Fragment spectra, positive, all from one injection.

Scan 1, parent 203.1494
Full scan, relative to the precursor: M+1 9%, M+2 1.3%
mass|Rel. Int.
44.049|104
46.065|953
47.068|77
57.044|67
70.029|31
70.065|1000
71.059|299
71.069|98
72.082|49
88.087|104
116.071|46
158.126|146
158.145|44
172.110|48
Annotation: Composition C8H19N4O2+; not identified further. Estimated probability 1.00. Retention time: 1.2 min. Collision energy 20.
Peak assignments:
44.049: C2H6N+
46.065: C2H8N+
57.044: C2H5N2+
70.065: C4H8N+
71.059: C3H7N2+
88.087: C3H10N3+

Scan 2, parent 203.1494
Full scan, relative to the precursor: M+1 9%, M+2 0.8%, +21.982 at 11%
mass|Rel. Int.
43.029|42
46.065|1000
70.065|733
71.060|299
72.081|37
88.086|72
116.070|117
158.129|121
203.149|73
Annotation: Composition C8H19N4O2+; not identified further. Estimated probability 1.00. Retention time: 1.2 min. Collision energy 20.
Peak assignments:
46.065: C2H8N+
70.065: C4H8N+
71.060: C3H7N2+
88.086: C3H10N3+
116.070: C5H10NO2+ loss of C3H9N3
158.129: C7H16N3O+ loss of CH3NO
203.149: C8H19N4O2+ (precursor)

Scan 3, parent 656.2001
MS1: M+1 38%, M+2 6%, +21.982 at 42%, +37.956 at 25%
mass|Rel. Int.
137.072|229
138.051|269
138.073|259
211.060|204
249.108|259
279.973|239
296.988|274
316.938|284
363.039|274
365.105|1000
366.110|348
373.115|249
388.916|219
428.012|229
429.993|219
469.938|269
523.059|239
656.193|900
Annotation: Unassigned. Retention time: 1.2 min. Collision energy 20.

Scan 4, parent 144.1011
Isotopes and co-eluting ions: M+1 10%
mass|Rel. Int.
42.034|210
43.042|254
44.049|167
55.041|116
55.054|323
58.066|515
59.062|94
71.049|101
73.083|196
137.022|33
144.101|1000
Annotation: Composition C7H14NO2+; not identified further. Estimated probability 0.94. Retention time: 1.2 min. Collision energy 20.
Peak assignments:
42.034: C2H4N+
44.049: C2H6N+
55.054: C4H7+ loss of C3H7NO2
58.066: C3H8N+ loss of C4H6O2
71.049: C4H7O+ loss of C3H7NO
144.101: C7H14NO2+ (precursor)

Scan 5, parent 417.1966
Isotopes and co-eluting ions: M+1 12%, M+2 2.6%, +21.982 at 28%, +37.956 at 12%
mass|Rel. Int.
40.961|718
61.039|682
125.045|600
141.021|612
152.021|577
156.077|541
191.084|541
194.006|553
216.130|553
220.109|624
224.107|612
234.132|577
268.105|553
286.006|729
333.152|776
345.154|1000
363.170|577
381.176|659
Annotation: No confident match or formula. Retention time: 1.2 min. Collision energy 20.

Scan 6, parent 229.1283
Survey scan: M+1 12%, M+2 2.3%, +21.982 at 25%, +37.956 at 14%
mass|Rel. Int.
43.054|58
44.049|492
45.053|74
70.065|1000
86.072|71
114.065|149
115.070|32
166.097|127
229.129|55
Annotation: Composition C9H17N4O3+; not identified further. Estimated probability 1.00. Retention time: 1.2 min. Collision energy 20.
Peak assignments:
43.054: C3H7+
44.049: C2H6N+
70.065: C4H8N+
86.072: C3H8N3+
114.065: C4H8N3O+
166.097: C8H12N3O+ loss of CH5NO2
229.129: C9H17N4O3+ (precursor)

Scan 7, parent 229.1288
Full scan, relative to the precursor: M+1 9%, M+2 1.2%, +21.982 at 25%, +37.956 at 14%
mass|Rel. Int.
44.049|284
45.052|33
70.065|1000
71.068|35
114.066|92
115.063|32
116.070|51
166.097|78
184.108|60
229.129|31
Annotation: Composition C9H17N4O3+; not identified further. Class: Carboxylic acids and derivatives. Estimated probability 1.00. Retention time: 1.3 min. Collision energy 20.
Peak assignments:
44.049: C2H6N+
70.065: C4H8N+
114.066: C4H8N3O+
116.070: C5H10NO2+
166.097: C8H12N3O+ loss of CH5NO2
184.108: C8H14N3O2+ loss of CH3NO
229.129: C9H17N4O3+ (precursor)

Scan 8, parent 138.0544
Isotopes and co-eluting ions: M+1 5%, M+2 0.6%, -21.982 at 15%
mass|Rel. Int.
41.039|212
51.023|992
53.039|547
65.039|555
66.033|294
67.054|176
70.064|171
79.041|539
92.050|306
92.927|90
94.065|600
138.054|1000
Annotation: Composition C7H8NO2+; not identified further. Estimated probability 1.00. Retention time: 1.3 min. Collision energy 20.
Peak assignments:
41.039: C3H5+ loss of C4H3NO2
51.023: C4H3+ loss of C3H5NO2
53.039: C4H5+ loss of C3H3NO2
65.039: C5H5+ loss of C2H3NO2
66.033: C4H4N+ loss of C3H4O2
67.054: C5H7+ loss of C2HNO2
79.041: C5H5N+•
92.050: C6H6N+ loss of CH2O2
94.065: C6H8N+ loss of CO2
138.054: C7H8NO2+ (precursor)

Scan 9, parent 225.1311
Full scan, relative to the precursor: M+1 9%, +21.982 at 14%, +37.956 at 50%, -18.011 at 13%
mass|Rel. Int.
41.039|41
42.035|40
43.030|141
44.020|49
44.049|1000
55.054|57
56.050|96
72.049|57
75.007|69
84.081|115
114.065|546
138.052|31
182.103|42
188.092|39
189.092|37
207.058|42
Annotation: Ion C8H18N4NaO2+, likely [M+Na]+ of C8H18N4O2; structure open. This ion alone may not settle the call. Estimated probability 0.91. Retention time: 1.3 min. Collision energy 20.
Peak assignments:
41.039: C3H5+
44.049: C2H6N+
55.054: C4H7+
56.050: C3H6N+
84.081: C5H10N+
114.065: C4H8N3O+

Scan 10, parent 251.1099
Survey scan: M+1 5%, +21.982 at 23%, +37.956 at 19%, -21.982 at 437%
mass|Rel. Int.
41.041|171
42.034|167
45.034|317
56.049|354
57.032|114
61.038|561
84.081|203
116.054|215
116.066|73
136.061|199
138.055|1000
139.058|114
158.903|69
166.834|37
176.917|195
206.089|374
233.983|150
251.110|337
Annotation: Ion C9H16N4NaO3+, likely [M+Na]+ of C9H16N4O3; structure open. This ion alone may not settle the call. Estimated probability 0.92. Retention time: 1.3 min. Collision energy 20.
Peak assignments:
42.034: C2H4N+
56.049: C3H6N+
84.081: C5H10N+
138.055: C7H8NO2+
206.089: C8H13N3NaO2+ loss of CH3NO
251.110: C9H16N4NaO3+ (precursor)

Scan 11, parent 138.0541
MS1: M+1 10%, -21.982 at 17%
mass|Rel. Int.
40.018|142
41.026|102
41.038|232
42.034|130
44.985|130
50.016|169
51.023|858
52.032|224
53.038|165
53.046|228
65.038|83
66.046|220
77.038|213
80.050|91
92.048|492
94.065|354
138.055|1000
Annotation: Composition C7H8NO2+; not identified further. Class: Pyridines and derivatives. Estimated probability 0.99. Retention time: 1.3 min. Collision energy 20.
Peak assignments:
40.018: C2H2N+ loss of C5H6O2
41.038: C3H5+ loss of C4H3NO2
42.034: C2H4N+ loss of C5H4O2
50.016: C4H2+•
51.023: C4H3+ loss of C3H5NO2
53.038: C4H5+ loss of C3H3NO2
65.038: C5H5+ loss of C2H3NO2
77.038: C6H5+ loss of CH3NO2
80.050: C5H6N+ loss of C2H2O2
92.048: C6H6N+ loss of CH2O2
94.065: C6H8N+ loss of CO2
138.055: C7H8NO2+ (precursor)

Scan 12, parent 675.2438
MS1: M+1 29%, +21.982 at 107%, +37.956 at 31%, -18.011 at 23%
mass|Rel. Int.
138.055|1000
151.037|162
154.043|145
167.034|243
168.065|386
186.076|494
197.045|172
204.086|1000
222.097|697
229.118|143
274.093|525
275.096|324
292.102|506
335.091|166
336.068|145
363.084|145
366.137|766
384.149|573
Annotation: [M+H]+ of C25H42N2O19: 3'-SLN, CC(=O)NC1C(O)OC(CO)C(OC2OC(CO)C(O)C(OC3(C(=O)O)CC(O)C(NC(C)=O)C(C(O)C(O)CO)O3)C2O)C1O, or an isomer much like it. Estimated probability 0.94. Retention time: 1.4 min. Collision energy 20.
Peak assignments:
138.055: C7H8NO2+
167.034: C8H7O4+
168.065: C8H10NO3+
186.076: C8H12NO4+
204.086: C8H14NO5+
222.097: C8H16NO6+
229.118: C10H17N2O4+
274.093: C14H14N2O4+•
275.096: C8H19O10+
292.102: C11H18NO8+
363.084: C21H15O6+
366.137: C14H24NO10+
384.149: C14H26NO11+

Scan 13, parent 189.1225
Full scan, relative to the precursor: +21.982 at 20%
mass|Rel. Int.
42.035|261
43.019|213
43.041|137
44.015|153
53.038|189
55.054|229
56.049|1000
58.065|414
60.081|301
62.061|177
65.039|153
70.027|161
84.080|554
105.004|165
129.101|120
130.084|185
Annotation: Composition C8H17N2O3+; not identified further. Estimated probability 1.00. Retention time: 1.4 min. Collision energy 20.
Peak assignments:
43.019: C2H3O+
53.038: C4H5+
55.054: C4H7+
56.049: C3H6N+
58.065: C3H8N+
60.081: C3H10N+
65.039: C5H5+
84.080: C5H10N+
129.101: C6H13N2O+ loss of C2H4O2

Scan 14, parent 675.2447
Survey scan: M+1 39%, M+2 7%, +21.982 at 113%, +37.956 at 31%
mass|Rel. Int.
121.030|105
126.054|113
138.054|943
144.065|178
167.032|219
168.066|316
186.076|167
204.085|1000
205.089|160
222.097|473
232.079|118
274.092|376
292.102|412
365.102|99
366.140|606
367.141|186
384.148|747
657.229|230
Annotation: [M+H]+ of C25H42N2O19: 3'-SLN, CC(=O)NC1C(O)OC(CO)C(OC2OC(CO)C(O)C(OC3(C(=O)O)CC(O)C(NC(C)=O)C(C(O)C(O)CO)O3)C2O)C1O, or an isomer much like it. Estimated probability 0.94. Retention time: 1.4 min. Collision energy 20.
Peak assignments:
126.054: C6H8NO2+
138.054: C7H8NO2+
144.065: C6H10NO3+
167.032: C8H7O4+
186.076: C8H12NO4+
204.085: C8H14NO5+
222.097: C8H16NO6+
274.092: C11H16NO7+
292.102: C11H18NO8+
365.102: C9H21N2O13+
366.140: C17H22N2O7+•
384.148: C14H26NO11+

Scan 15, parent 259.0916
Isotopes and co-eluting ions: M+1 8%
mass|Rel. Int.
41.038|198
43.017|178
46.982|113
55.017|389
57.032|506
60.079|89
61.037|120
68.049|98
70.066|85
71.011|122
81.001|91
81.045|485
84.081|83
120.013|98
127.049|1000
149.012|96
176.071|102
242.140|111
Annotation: Composition C10H15N2O6+; not identified further. Estimated probability 0.99. Retention time: 1.4 min. Collision energy 20.
Ranked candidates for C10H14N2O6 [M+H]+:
5-Methyluridine, Cc1cn(C2OC(CO)C(O)C2O)c(=O)[nH]c1=O, p=0.24
Imidazoleacetic acid riboside, O=C(O)Cc1cn(C2OC(CO)C(O)C2O)cn1, p=0.17
3-Methyluridine, Cn1c(=O)ccn(C2OC(CO)C(O)C2O)c1=O, p=0.07
not listed, p=0.52
Peak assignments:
41.038: C3H5+
55.017: C3H3O+
57.032: C3H5O+
68.049: C4H6N+
81.045: C4H5N2+
84.081: C5H10N+
127.049: C5H7N2O2+

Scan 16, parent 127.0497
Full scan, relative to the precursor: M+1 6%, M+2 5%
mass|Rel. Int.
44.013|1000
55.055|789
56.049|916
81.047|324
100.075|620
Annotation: Composition C5H7N2O2+; not identified further. Estimated probability 0.98. Retention time: 1.4 min. Collision energy 20.
Peak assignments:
44.013: CH2NO+ loss of C4H5NO
56.049: C3H6N+ loss of C2HNO2

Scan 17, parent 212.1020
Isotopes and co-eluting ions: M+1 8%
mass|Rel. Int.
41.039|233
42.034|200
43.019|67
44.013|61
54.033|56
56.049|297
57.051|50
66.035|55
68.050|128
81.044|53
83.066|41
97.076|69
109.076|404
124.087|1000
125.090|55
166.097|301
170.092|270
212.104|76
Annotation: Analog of N-Acetylhistidine (CC(=O)NC(Cc1c[nH]cn1)C(=O)O); mass difference +14.0157, +CH2. So [M+H]+ of C9H13N3O3. Treat the relationship as a lead only. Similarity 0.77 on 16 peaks. Retention time: 1.4 min. Collision energy 20.
Peak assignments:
41.039: C3H5+
42.034: C2H4N+
54.033: C3H4N+
56.049: C3H6N+
68.050: C4H6N+
81.044: C4H5N2+
97.076: C5H9N2+
109.076: C6H9N2+
124.087: C6H10N3+ loss of C3H4O3
166.097: C8H12N3O+ loss of CH2O2
170.092: C7H12N3O2+ loss of C2H2O
212.104: C9H14N3O3+ (precursor)

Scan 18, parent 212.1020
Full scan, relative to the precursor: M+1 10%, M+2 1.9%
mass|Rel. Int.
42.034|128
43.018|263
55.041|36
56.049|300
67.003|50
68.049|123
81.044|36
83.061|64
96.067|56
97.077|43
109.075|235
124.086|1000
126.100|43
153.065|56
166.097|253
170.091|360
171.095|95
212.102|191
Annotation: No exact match. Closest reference: N-Acetylhistidine, CC(=O)NC(Cc1c[nH]cn1)C(=O)O ([M+H]+ 198.0873), shifted by +14.0157 (+CH2). So [M+H]+ of C9H13N3O3. The formula is firmer than the structure. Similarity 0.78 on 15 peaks. Retention time: 1.4 min. Collision energy 20.
Peak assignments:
42.034: C2H4N+
43.018: C2H3O+
56.049: C3H6N+
68.049: C4H6N+
81.044: C4H5N2+
83.061: C4H7N2+
97.077: C5H9N2+
109.075: C6H9N2+
124.086: C6H10N3+ loss of C3H4O3
166.097: C8H12N3O+ loss of CH2O2
170.091: C7H12N3O2+ loss of C2H2O
212.102: C9H14N3O3+ (precursor)

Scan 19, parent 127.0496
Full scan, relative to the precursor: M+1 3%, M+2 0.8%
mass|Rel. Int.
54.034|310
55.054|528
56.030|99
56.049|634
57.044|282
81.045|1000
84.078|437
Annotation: Ion C5H7N2O2+, likely [M+H]+ of C5H6N2O2; structure open. Estimated probability 0.94. Retention time: 1.4 min. Collision energy 20.
Ranked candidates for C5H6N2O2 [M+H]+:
4-imidazoleacetic acid, O=C(O)Cc1cnc[nH]1, p=0.11
1,6-dihydropyridazine-6-carboxylic acid, O=C(O)C1C=CC=NN1, p=0.03
not listed, p=0.86
Peak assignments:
54.034: C3H4N+ loss of C2H3NO2
55.054: C4H7+ loss of CN2O2
56.049: C3H6N+ loss of C2HNO2
57.044: C2H5N2+ loss of C3H2O2
81.045: C4H5N2+ loss of CH2O2

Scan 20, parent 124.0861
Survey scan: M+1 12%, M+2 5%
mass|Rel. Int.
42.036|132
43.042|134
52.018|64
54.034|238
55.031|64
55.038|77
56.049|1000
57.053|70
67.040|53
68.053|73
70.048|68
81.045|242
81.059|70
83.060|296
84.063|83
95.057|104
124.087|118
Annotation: Ion C6H10N3+, likely [M+H]+ of C6H9N3; structure open. Estimated probability 0.94. Retention time: 1.5 min. Collision energy 20.
Peak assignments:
52.018: C3H2N+ loss of C3H8N2
54.034: C3H4N+ loss of C3H6N2
56.049: C3H6N+ loss of C3H4N2
81.045: C4H5N2+ loss of C2H5N
83.060: C4H7N2+ loss of C2H3N
124.087: C6H10N3+ (precursor)

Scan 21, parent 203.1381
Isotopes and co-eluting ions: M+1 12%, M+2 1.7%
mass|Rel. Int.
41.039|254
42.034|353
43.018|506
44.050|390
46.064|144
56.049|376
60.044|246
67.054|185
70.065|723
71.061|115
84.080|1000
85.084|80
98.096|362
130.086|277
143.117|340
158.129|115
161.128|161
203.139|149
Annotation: Composition C9H19N2O3+; not identified further. Estimated probability 1.00. Retention time: 1.5 min. Collision energy 20.
Peak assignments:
41.039: C3H5+
42.034: C2H4N+
43.018: C2H3O+
44.050: C2H6N+
46.064: C2H8N+
56.049: C3H6N+
60.044: C2H6NO+
67.054: C5H7+
70.065: C4H8N+
84.080: C5H10N+
98.096: C6H12N+
130.086: C6H12NO2+ loss of C3H7NO
143.117: C7H15N2O+ loss of C2H4O2
161.128: C7H17N2O2+ loss of C2H2O
203.139: C9H19N2O3+ (precursor)

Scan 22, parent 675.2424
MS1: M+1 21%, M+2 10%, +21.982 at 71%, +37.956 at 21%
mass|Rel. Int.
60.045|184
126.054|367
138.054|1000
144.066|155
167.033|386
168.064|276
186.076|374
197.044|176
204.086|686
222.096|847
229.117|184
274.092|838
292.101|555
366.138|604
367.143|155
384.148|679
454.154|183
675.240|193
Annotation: [M+H]+ of C25H42N2O19: 3'-SLN, CC(=O)NC1C(O)OC(CO)C(OC2OC(CO)C(O)C(OC3(C(=O)O)CC(O)C(NC(C)=O)C(C(O)C(O)CO)O3)C2O)C1O, or an isomer much like it. Estimated probability 0.94. Retention time: 1.5 min. Collision energy 20.
Peak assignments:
126.054: C6H8NO2+
138.054: C7H8NO2+
144.066: C6H10NO3+
167.033: C8H7O4+
168.064: C8H10NO3+
186.076: C8H12NO4+
197.044: C9H9O5+
204.086: C8H14NO5+
222.096: C8H16NO6+
229.117: C10H17N2O4+
292.101: C11H18NO8+
366.138: C14H24NO10+
384.148: C14H26NO11+
454.154: C17H28NO13+
675.240: C25H43N2O19+ (precursor)

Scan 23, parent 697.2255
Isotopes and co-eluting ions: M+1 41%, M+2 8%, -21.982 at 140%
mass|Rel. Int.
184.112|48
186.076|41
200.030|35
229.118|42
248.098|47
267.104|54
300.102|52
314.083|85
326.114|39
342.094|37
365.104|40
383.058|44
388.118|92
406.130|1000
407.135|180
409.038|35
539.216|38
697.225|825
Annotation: Ion C25H42N2NaO19+, likely [M+Na]+ of C25H42N2O19; structure open. Estimated probability 1.00. Retention time: 1.5 min. Collision energy 20.
Ranked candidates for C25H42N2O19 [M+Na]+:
Adgggg, CC(=O)NC1C(O)CC(OC2C(O)C(CO)OC(OC3C(O)C(CO)OC(O)C3NC(C)=O)C2O)(C(=O)O)OC1C(O)C(O)CO, p=0.16
CC(=O)NC(C=O)C(O)C(OC1OC(COC2(C(=O)O)CC(O)C(NC(C)=O)C(C(O)C(O)CO)O2)C(O)C(O)C1O)C(O)CO, p=0.12
3-Sialyl-N-acetyllactosamine, CC(=O)NC1OC(CO)C(OC2OC(CO)C(O)C(OC3(C(=O)O)CC(O)C(NC(C)=O)C(C(O)C(O)CO)O3)C2O)C(O)C1O, p=0.09
CC(=O)NC(C=O)C(O)C(OC1OC(CO)C(O)C(OC2(C(=O)O)CC(O)C(NC(C)=O)C(C(O)C(O)CO)O2)C1O)C(O)CO, p=0.08
not listed, p=0.55
Peak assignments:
184.112: C13H14N+
314.083: C11H17NNaO8+
406.130: C14H25NNaO11+
697.225: C25H42N2NaO19+ (precursor)

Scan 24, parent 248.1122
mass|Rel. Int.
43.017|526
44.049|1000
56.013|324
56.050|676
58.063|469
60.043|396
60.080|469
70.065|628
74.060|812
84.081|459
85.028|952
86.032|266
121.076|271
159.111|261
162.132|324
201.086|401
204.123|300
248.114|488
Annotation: Fragments are those of a acylcarnitine. Mass fits CAR 3:1;O2, C10H17NO6, as [M+H]+. Retention time: 1.5 min. Collision energy 20.
Peak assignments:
43.017: C2H3O+
44.049: C2H6N+
56.013: C2H2NO+
60.080: C3H10N+
70.065: C4H8N+
74.060: C3H8NO+
85.028: C4H5O2+
248.114: C10H18NO6+ (precursor)

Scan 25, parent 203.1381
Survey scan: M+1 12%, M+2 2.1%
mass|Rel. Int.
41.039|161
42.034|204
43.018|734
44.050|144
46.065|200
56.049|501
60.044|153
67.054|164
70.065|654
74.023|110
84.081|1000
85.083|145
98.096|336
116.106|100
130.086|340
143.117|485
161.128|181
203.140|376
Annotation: Composition C9H19N2O3+; not identified further. Estimated probability 1.00. Retention time: 1.5 min. Collision energy 20.
Peak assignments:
41.039: C3H5+
42.034: C2H4N+
43.018: C2H3O+
44.050: C2H6N+
46.065: C2H8N+
56.049: C3H6N+
60.044: C2H6NO+
67.054: C5H7+
70.065: C4H8N+
74.023: C2H4NO2+
84.081: C5H10N+
98.096: C6H12N+
116.106: C6H14NO+ loss of C3H5NO2
130.086: C6H12NO2+ loss of C3H7NO
143.117: C7H15N2O+ loss of C2H4O2
161.128: C7H17N2O2+ loss of C2H2O
203.140: C9H19N2O3+ (precursor)

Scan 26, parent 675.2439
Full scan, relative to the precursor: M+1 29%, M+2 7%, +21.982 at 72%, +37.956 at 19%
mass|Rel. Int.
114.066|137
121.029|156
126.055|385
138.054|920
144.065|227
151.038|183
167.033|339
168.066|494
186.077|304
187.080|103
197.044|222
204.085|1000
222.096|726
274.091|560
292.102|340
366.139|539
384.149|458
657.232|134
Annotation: [M+H]+ of C25H42N2O19: 3'-SLN, CC(=O)NC1C(O)OC(CO)C(OC2OC(CO)C(O)C(OC3(C(=O)O)CC(O)C(NC(C)=O)C(C(O)C(O)CO)O3)C2O)C1O, or an isomer much like it. Estimated probability 0.97. Retention time: 1.5 min. Collision energy 20.
Peak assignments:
126.055: C6H8NO2+
138.054: C7H8NO2+
144.065: C6H10NO3+
151.038: C8H7O3+
167.033: C8H7O4+
197.044: C9H9O5+
204.085: C8H14NO5+
222.096: C8H16NO6+
274.091: C11H16NO7+
292.102: C11H18NO8+
366.139: C14H24NO10+
384.149: C14H26NO11+
657.232: C25H41N2O18+ loss of H2O

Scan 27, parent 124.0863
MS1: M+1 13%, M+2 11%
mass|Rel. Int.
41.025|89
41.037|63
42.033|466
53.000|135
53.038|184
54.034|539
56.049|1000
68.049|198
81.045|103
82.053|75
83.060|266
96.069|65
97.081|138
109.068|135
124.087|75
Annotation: Composition C6H10N3+; not identified further. Estimated probability 1.00. Retention time: 1.5 min. Collision energy 20.
Peak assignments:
42.033: C2H4N+ loss of C4H6N2
53.038: C4H5+ loss of C2H5N3
54.034: C3H4N+ loss of C3H6N2
56.049: C3H6N+ loss of C3H4N2
68.049: C4H6N+ loss of C2H4N2
81.045: C4H5N2+ loss of C2H5N
83.060: C4H7N2+ loss of C2H3N
124.087: C6H10N3+ (precursor)

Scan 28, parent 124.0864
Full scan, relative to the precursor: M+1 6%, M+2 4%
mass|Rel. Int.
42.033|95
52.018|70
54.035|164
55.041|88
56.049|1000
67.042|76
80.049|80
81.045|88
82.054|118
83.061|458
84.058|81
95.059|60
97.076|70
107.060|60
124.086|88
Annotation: Composition C6H10N3+; not identified further. Estimated probability 1.00. Retention time: 1.5 min. Collision energy 20.
Peak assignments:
42.033: C2H4N+ loss of C4H6N2
52.018: C3H2N+ loss of C3H8N2
56.049: C3H6N+ loss of C3H4N2
80.049: C5H6N+ loss of CH4N2
81.045: C4H5N2+ loss of C2H5N
83.061: C4H7N2+ loss of C2H3N
95.059: C5H7N2+ loss of CH3N
97.076: C5H9N2+ loss of HCN
107.060: C6H7N2+ loss of NH3
124.086: C6H10N3+ (precursor)

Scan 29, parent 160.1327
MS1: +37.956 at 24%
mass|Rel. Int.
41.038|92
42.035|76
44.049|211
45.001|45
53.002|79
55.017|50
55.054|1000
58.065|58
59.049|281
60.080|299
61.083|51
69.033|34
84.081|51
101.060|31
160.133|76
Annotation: Composition C8H18NO2+; not identified further. Estimated probability 1.00. Retention time: 1.5 min. Collision energy 20.
Peak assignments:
41.038: C3H5+
44.049: C2H6N+
53.002: C3HO+
55.017: C3H3O+
55.054: C4H7+
58.065: C3H8N+
59.049: C3H7O+
60.080: C3H10N+
84.081: C5H10N+ loss of C3H8O2
160.133: C8H18NO2+ (precursor)

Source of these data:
Sample origin: Homo sapiens
MS platform: Bruker TIMS tof MS
Preparation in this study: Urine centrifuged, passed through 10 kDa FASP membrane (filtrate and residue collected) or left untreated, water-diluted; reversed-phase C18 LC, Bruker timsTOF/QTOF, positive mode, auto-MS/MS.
Extract: FASP residue (concentrate)
Material: urine
Sample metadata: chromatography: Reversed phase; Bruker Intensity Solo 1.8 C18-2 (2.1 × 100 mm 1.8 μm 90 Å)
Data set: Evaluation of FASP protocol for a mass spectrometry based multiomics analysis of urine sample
